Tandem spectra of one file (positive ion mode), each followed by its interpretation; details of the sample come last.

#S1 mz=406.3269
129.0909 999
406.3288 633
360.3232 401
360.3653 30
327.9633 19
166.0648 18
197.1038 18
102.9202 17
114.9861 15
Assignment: Formula C20H43N3O5 ([M+H]+), rings plus double bonds: 1. No structure assigned. RT 6.8 min.
Peak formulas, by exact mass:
- 129.0909 C7H13O2+
- 360.3232 C19H42N3O3+ loss of CH2O2
- 406.3288 C20H44N3O5+ (precursor)

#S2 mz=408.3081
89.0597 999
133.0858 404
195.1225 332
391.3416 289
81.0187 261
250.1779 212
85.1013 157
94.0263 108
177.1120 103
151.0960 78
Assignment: Likely formula C22H43NO4 ([M+Na]+, ion C22H43NNaO4+). Estimated probability 0.75. RT 6.7 min.
Peak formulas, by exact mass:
- 81.0187 CH5O4+
- 85.1013 C6H13+
- 94.0263 C3H5NNaO+
- 151.0960 C6H15O4+
- 250.1779 C13H25NNaO2+

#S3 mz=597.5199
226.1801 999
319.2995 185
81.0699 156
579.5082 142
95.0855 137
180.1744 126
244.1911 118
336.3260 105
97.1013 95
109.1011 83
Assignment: Best ion formula, uncertain: C35H69N2O5+. Estimated probability 0.86. RT 6.6 min.
Peak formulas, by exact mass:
- 81.0699 C6H9+
- 95.0855 C7H11+
- 97.1013 C7H13+
- 109.1011 C8H13+
- 180.1744 C12H22N+
- 226.1801 C13H24NO2+
- 244.1911 C13H26NO3+
- 319.2995 C22H39O+
- 336.3260 C22H42NO+
- 579.5082 C35H67N2O4+ loss of H2O

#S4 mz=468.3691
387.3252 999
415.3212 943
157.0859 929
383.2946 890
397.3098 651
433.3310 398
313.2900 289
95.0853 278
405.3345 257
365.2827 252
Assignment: Likely formula C27H46O5 ([M+NH4]+, ion C27H50NO5+). Estimated probability 0.99. RT 6.5 min.
Peak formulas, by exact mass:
- 95.0853 C7H11+
- 157.0859 C8H13O3+
- 365.2827 C26H37O+
- 383.2946 C26H39O2+ loss of CH11NO3
- 387.3252 C26H43O2+ loss of CH7NO3
- 397.3098 C27H41O2+ loss of H9NO3
- 415.3212 C27H43O3+ loss of 2 H2O + NH3
- 433.3310 C27H45O4+ loss of H2O + NH3

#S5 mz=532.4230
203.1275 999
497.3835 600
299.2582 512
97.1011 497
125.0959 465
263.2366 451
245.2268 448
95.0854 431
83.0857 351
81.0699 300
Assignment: Likely formula C29H54O7 ([M+NH4]+, ion C29H58NO7+). Likely class: Fatty Acyls. Estimated probability 1.00. RT 6.6 min.
Peak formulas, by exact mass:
- 81.0699 C6H9+
- 83.0857 C6H11+
- 95.0854 C7H11+
- 97.1011 C7H13+
- 125.0959 C8H13O+
- 203.1275 C10H19O4+
- 245.2268 C18H29+
- 263.2366 C18H31O+
- 299.2582 C18H35O3+
- 497.3835 C29H53O6+ loss of H2O + NH3

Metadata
Source given for the study: environmental samples
Mass spectrometer: Q Exactive
Study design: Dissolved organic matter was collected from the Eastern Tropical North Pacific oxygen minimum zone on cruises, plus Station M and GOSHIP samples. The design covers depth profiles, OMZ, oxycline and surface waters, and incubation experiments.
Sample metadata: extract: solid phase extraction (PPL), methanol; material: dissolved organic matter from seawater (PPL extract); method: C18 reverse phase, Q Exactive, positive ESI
Project: Lab ETNP 2017 and 2018
Tags: DOM, marine metabolomes
